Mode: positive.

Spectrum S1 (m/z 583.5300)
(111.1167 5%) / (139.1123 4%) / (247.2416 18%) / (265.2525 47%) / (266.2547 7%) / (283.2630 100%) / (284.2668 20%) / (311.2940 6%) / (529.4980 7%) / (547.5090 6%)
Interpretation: Ion formula C36H71O5+; adduct and structure open. Class: Fatty Acyls. Confidence 0.99. Retention 563 s.
Peak formulas, by exact mass: 547.5090: C36H67O3+ (2 H2O lost); 529.4980: C36H65O2+ (3 H2O lost); 311.2940: C20H39O2+; 283.2630: C18H35O2+; 265.2525: C18H33O+; 247.2416: C18H31+; 139.1123: C9H15O+; 111.1167: C8H15+

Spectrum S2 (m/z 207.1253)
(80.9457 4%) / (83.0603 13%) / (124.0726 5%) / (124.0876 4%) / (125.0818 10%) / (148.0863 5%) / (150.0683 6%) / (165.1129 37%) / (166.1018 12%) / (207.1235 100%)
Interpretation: Ion formula C10H15N4O+; adduct and structure open. Confidence 0.97. Retention 571 s.
Peak formulas, by exact mass: 207.1235: C10H15N4O+ (precursor); 165.1129: C8H13N4+ (C2H2O lost); 148.0863: C8H10N3+ (C2H5NO lost); 125.0818: C5H9N4+ (C5H6O lost); 124.0876: C6H10N3+ (C4H5NO lost); 83.0603: C4H7N2+

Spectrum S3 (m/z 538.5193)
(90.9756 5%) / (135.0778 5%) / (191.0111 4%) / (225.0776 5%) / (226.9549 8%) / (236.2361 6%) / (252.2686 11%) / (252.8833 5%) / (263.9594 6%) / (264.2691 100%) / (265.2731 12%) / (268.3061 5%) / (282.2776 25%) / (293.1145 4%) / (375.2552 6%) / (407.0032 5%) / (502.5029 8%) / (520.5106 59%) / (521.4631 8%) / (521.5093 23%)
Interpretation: ceramide; Cer 18:1;O2/16:0; C34H67NO3; [M+H]+. Retention 582 s.
Peak formulas, by exact mass: 520.5106: C34H66NO2+ (H2O lost); 282.2776: C18H36NO+; 264.2691: C18H34N+; 252.2686: C17H34N+; 236.2361: C16H30N+

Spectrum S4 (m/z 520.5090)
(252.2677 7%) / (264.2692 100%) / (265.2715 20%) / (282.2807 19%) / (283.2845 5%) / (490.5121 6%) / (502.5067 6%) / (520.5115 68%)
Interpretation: Ion formula C34H66NO2+; adduct and structure open. Class: Sphingolipids. Confidence 1.00. Retention 586 s.
Peak formulas, by exact mass: 520.5115: C34H66NO2+ (precursor); 282.2807: C18H36NO+; 264.2692: C18H34N+; 252.2677: C17H34N+

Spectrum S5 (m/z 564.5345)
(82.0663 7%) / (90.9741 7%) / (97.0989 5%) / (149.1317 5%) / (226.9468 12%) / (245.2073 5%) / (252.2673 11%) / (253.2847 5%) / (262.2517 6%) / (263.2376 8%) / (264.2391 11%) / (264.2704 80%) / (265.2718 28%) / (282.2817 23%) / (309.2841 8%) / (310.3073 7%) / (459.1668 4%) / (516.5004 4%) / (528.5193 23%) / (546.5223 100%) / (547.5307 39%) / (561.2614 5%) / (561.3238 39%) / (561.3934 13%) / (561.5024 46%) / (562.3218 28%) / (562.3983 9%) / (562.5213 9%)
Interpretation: Cer 18:1;O2/18:1, C36H69NO3, [M+H]+; ceramide by its class-specific fragments. Retention 587 s.
Peak formulas, by exact mass: 546.5223: C36H68NO2+ (H2O lost); 263.2376: C18H31O+; 262.2517: C18H32N+; 252.2673: C17H34N+; 149.1317: C11H17+

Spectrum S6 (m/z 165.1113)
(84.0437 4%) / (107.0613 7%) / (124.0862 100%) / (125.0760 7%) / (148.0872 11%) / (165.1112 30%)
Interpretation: Ion formula C6H14N4Na+; adduct and structure open. Another ion of the same compound would help confirm this. Confidence 0.92. Retention 594 s.
Peak formulas, by exact mass: 165.1112: C6H14N4Na+ (precursor); 124.0862: C6H10N3+ (H4NNa lost)

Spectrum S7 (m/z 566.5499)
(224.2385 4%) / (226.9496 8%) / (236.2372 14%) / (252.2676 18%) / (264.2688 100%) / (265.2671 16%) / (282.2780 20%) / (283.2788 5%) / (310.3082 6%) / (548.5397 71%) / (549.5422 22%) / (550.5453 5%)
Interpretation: Lipid: Cer 18:1;O2/18:0 (C36H71NO3, [M+H]+). Retention 627 s.
Peak formulas, by exact mass: 548.5397: C36H70NO2+ (H2O lost); 282.2780: C18H36NO+; 264.2688: C18H34N+; 252.2676: C17H34N+; 236.2372: C16H30N+; 224.2385: C15H30N+

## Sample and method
Source: Homo sapiens
Instrument: impact
Extract: ethanol-water (9:1)
Clinical group: healthy
Time: day 24
Material: feces
Method: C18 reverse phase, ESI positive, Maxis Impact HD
Data set: Malawi Legume Study
Tags: Stool, metabolomics
